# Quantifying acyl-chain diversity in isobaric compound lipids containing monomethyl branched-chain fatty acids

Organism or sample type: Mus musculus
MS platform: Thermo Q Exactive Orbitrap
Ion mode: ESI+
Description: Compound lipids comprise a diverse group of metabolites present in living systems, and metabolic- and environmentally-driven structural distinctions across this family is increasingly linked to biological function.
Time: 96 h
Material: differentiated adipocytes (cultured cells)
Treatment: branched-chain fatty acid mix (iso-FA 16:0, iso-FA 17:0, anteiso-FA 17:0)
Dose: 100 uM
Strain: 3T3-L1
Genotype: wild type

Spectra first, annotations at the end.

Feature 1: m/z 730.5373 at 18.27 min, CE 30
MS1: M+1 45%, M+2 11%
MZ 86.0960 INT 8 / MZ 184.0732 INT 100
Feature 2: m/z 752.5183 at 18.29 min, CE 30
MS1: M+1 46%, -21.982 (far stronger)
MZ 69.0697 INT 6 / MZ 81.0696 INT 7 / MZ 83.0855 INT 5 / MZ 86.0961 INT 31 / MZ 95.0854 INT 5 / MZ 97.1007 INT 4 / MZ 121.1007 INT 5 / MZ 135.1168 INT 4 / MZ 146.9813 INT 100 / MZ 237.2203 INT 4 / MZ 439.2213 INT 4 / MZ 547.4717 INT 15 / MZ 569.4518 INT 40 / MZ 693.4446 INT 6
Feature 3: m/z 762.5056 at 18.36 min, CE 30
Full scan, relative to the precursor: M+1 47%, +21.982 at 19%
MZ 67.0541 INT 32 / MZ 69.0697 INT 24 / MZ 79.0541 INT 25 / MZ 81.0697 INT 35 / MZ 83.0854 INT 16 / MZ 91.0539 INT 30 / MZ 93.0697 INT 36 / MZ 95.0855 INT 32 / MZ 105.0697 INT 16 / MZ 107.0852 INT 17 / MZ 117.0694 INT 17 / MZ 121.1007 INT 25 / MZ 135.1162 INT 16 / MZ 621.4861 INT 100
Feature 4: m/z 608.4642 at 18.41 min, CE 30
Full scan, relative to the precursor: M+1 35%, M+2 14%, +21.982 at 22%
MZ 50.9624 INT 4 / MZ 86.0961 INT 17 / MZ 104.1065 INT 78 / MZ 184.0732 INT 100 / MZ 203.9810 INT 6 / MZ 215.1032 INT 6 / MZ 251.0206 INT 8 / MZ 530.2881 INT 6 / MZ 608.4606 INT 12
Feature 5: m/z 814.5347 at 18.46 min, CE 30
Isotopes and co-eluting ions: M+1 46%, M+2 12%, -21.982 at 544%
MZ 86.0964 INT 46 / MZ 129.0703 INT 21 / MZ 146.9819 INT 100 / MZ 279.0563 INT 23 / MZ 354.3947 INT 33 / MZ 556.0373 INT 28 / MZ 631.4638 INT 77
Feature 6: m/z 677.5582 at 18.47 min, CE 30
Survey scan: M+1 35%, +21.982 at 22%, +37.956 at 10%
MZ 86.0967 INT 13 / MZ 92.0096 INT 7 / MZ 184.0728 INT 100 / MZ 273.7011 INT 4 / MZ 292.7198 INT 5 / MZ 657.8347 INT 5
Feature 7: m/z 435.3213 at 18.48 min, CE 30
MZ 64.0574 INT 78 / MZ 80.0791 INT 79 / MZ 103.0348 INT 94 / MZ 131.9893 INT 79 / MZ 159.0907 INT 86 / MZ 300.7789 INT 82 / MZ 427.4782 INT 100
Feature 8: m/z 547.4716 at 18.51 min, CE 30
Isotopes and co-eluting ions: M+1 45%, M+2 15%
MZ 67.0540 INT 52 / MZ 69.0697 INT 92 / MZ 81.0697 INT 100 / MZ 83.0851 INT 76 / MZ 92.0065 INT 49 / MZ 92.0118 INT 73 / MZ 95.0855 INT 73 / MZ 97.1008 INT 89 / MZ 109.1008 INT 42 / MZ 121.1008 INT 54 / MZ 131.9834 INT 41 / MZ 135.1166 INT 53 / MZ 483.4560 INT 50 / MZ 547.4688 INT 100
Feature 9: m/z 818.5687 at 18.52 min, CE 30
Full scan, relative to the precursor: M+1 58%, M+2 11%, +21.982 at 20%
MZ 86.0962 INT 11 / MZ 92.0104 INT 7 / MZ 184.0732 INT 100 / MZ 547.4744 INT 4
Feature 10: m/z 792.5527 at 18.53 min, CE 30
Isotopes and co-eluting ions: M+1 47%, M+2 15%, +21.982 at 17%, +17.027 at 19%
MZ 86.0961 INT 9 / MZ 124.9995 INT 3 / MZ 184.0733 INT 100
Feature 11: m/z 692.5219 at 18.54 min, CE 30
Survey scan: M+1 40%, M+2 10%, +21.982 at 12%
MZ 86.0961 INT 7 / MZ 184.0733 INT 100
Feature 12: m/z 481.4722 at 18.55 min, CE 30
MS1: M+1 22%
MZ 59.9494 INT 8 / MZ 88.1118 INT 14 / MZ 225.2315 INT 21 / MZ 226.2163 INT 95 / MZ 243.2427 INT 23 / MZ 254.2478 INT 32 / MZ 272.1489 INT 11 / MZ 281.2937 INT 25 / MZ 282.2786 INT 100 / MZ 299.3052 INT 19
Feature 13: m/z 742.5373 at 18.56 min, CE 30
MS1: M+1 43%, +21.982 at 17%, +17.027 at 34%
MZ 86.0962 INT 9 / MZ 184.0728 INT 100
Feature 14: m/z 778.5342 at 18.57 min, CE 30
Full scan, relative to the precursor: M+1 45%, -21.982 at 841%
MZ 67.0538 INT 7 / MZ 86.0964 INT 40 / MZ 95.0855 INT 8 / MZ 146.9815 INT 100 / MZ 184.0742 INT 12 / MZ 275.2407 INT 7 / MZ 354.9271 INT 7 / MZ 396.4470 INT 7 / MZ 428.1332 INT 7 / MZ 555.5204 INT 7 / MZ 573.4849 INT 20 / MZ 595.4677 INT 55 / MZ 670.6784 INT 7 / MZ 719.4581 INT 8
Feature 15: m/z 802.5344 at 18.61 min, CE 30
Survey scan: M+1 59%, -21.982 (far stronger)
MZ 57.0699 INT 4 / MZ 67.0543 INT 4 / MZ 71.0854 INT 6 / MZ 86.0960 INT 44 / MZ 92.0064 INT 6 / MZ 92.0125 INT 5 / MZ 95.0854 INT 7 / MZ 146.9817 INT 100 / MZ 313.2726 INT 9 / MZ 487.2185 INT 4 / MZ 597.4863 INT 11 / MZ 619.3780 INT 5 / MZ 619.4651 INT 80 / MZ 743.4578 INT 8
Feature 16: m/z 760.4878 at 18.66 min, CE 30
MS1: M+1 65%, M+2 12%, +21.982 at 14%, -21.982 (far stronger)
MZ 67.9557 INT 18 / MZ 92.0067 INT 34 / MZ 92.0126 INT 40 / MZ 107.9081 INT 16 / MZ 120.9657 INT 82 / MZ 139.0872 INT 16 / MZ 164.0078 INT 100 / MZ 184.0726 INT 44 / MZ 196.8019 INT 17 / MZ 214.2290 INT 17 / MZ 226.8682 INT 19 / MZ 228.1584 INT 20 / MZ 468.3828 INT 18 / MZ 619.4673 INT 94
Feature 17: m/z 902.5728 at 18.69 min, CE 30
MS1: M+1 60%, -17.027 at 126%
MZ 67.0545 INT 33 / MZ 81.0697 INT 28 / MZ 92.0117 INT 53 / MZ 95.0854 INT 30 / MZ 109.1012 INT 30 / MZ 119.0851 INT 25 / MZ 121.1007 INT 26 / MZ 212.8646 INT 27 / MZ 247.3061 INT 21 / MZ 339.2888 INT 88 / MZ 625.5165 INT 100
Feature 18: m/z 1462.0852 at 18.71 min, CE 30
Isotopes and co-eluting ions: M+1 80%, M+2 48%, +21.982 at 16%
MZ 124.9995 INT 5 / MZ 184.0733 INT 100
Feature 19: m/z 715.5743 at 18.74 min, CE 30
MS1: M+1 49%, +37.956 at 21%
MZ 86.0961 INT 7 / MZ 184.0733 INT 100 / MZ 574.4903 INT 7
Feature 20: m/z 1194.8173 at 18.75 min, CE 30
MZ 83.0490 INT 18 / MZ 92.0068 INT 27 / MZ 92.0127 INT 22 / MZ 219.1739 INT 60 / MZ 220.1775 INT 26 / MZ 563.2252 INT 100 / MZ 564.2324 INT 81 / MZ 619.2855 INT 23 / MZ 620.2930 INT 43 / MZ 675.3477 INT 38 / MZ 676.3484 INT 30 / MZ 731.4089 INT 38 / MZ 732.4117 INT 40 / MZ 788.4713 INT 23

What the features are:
1 (730.5373): The ion is C40H77NO8P+.
Assigned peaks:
- m/z 86.0960 C5H12N+
- m/z 184.0732 C5H15NO4P+
2 (752.5183): The ion is C40H76NNaO8P+.
Assigned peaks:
- m/z 69.0697 C5H9+
- m/z 81.0696 C6H9+
- m/z 83.0855 C6H11+
- m/z 86.0961 C5H12N+
- m/z 95.0854 C7H11+
- m/z 121.1007 C9H13+
- m/z 146.9813 C2H5NaO4P+
- m/z 547.4717 C35H63O4+
- m/z 693.4446 C37H67NaO8P+ (C3H9N lost)
3 (762.5056): Lipid: PE 38:7 (C43H72NO8P, [M+H]+). Sum composition; the individual chains are not resolved.
Assigned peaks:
- m/z 67.0541 C5H7+
- m/z 69.0697 C5H9+
- m/z 79.0541 C6H7+
- m/z 81.0697 C6H9+
- m/z 83.0854 C6H11+
- m/z 91.0539 C7H7+
- m/z 93.0697 C7H9+
- m/z 95.0855 C7H11+
- m/z 105.0697 C8H9+
- m/z 107.0852 C8H11+
- m/z 117.0694 C9H9+
- m/z 121.1007 C9H13+
- m/z 135.1162 C10H15+
- m/z 621.4861 C41H65O4+
4 (608.4642): Level 3: LPC 24:0 | C32H66NO7P | [M+H]+.
Assigned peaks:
- m/z 86.0961 C5H12N+
- m/z 104.1065 C5H14NO+
- m/z 184.0732 C5H15NO4P+
- m/z 215.1032 C7H20O5P+
- m/z 608.4606 precursor
5 (814.5347): Tentative composition C45H78NNaO8P+.
Assigned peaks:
- m/z 86.0964 C5H12N+
- m/z 129.0703 C10H9+
- m/z 146.9819 C2H5NaO4P+
6 (677.5582): [M+H]+ of SM 32:0;O2, C37H77N2O6P (rule-based lipid annotation).
Assigned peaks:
- m/z 86.0967 C5H12N+
- m/z 184.0728 C5H15NO4P+
7 (435.3213): No confident match or formula.
8 (547.4716): The ion is C35H63O4+.
Assigned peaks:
- m/z 67.0540 C5H7+
- m/z 69.0697 C5H9+
- m/z 81.0697 C6H9+
- m/z 83.0851 C6H11+
- m/z 95.0855 C7H11+
- m/z 97.1008 C7H13+
- m/z 109.1008 C8H13+
- m/z 121.1008 C9H13+
- m/z 135.1166 C10H15+
- m/z 483.4560 C34H59O+ (CH2O2 + H2O lost)
- m/z 547.4688 precursor
9 (818.5687): The ion is C47H81NO8P+. Class: Glycerophospholipids. (p = 0.94).
Assigned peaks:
- m/z 86.0962 C5H12N+
- m/z 184.0732 C5H15NO4P+
10 (792.5527): The ion is C45H79NO8P+. Class: Glycerophospholipids. (p = 0.99).
Assigned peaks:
- m/z 86.0961 C5H12N+
- m/z 184.0733 C5H15NO4P+
11 (692.5219): [M+H]+ of PC 29:0, C37H74NO8P. (p = 0.99).
Assigned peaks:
- m/z 86.0961 C5H12N+
- m/z 184.0733 C5H15NO4P+
12 (481.4722): C30H61N2O2+; most likely C30H60N2O2 as [M+H]+. No structure assigned.
Assigned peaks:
- m/z 88.1118 C5H14N+
- m/z 225.2315 C14H29N2+
- m/z 226.2163 C14H28NO+
- m/z 243.2427 C14H31N2O+
- m/z 254.2478 C16H32NO+
- m/z 281.2937 C18H37N2+
- m/z 282.2786 C18H36NO+
- m/z 299.3052 C18H39N2O+
Possible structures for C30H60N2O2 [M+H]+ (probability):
- CCCCCCCCCCCCCCCC(=O)NCCNC(=O)CCCCCCCCCCC (in silico) 0.20
- N-[2-(tetradecanoylamino)ethyl]tetradecanamide, CCCCCCCCCCCCCC(=O)NCCNC(=O)CCCCCCCCCCCCC 0.09
- none of these 0.71
13 (742.5373): The ion is C41H77NO8P+. Class: Glycerophospholipids. (p = 1.00).
Assigned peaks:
- m/z 86.0962 C5H12N+
- m/z 184.0728 C5H15NO4P+
14 (778.5342): C42H78NNaO8P+; most likely C42H78NO8P as [M+Na]+. No structure assigned.
Assigned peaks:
- m/z 67.0538 C5H7+
- m/z 86.0964 C5H12N+
- m/z 95.0855 C7H11+
- m/z 146.9815 C2H5NaO4P+
- m/z 719.4581 C39H69NaO8P+ (C3H9N lost)
15 (802.5344): C44H78NNaO8P+; most likely C44H78NO8P as [M+Na]+. No structure assigned. (p = 0.93).
Assigned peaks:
- m/z 57.0699 C4H9+
- m/z 67.0543 C5H7+
- m/z 71.0854 C5H11+
- m/z 86.0960 C5H12N+
- m/z 95.0854 C7H11+
- m/z 146.9817 C2H5NaO4P+
- m/z 313.2726 C19H37O3+
- m/z 597.4863 C39H65O4+
- m/z 619.4651 C32H69NaO7P+
- m/z 743.4578 C41H69NaO8P+ (C3H9N lost)
16 (760.4878): The ion is C41H72NNaO8P+.
Assigned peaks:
- m/z 164.0078 C2H8NNaO4P+
- m/z 228.1584 C12H22NO3+
- m/z 468.3828 C31H50NO2+
- m/z 619.4673 C39H64NaO4+
17 (902.5728): PI 38:5, C47H81O13P, [M+NH4]+; phosphatidylinositol by its class-specific fragments. Only the total of carbons and double bonds is known.
Assigned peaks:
- m/z 67.0545 C5H7+
- m/z 81.0697 C6H9+
- m/z 95.0854 C7H11+
- m/z 109.1012 C8H13+
- m/z 119.0851 C9H11+
- m/z 121.1007 C9H13+
- m/z 339.2888 C21H39O3+
18 (1462.0852): Unassigned.
19 (715.5743): [M+H]+ of SM 35:2;O2, C40H79N2O6P (rule-based lipid annotation).
Assigned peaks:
- m/z 86.0961 C5H12N+
- m/z 184.0733 C5H15NO4P+
20 (1194.8173): Unknown.
